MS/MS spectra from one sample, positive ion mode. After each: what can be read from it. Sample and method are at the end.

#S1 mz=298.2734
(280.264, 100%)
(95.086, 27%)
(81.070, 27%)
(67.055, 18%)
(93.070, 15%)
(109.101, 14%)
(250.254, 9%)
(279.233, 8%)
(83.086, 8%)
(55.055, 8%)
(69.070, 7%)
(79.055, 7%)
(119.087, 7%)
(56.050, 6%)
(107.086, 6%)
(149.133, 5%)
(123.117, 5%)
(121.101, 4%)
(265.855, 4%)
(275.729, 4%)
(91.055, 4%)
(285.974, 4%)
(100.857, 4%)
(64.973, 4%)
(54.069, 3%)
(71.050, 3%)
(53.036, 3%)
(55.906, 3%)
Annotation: Ion formula C18H36NO2+; adduct and structure open. Eluted at 5.3 min.

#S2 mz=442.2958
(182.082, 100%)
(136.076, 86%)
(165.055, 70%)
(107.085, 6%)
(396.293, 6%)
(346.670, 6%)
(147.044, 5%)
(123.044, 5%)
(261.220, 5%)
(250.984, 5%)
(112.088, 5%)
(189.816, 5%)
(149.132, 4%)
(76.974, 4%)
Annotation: Level 3: C27H39NO4 | [M+H]+ | FA 18:3 amide of tyrosine or isomer. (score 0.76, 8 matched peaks). Eluted at 6.7 min.

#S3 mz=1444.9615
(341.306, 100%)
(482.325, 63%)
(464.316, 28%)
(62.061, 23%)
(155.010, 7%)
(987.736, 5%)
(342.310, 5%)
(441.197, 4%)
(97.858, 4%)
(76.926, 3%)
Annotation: Unassigned. Eluted at 6.8 min.

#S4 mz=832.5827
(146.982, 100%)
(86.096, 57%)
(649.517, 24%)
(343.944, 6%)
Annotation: Lipid PC 38:4 (C46H84NO8P, [M+Na]+); chains and positions are not fixed. This ion alone may not settle the call. Eluted at 7.5 min.

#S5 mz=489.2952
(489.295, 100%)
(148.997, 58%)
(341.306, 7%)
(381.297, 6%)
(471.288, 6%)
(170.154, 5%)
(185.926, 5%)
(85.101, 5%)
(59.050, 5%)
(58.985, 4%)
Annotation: Ion C23H47NaO7P+, likely [M+Na]+ of C23H47O7P; structure open. Eluted at 9.1 min.
Ranked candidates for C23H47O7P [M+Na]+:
15% CCCCCCCCCCCCCCCCCC(=O)OCC(O)COP(=O)(O)OCC (in silico)
3% CCCCCCCCCCCCCCCCCC(=O)OCC(O)COP(=O)(OC)OC (in silico)
82% something else

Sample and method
Organism or sample type: Mus musculus
Acquired on: Q Exactive
Study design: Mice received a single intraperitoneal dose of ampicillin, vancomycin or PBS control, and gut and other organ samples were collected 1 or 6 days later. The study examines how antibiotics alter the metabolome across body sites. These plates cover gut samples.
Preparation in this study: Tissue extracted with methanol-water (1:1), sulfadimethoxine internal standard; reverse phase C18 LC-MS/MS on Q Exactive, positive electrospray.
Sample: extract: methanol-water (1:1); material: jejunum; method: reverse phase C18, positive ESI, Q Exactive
Dataset: ABX 3D Mouse Plates 1-16
Tags: 3DMouse
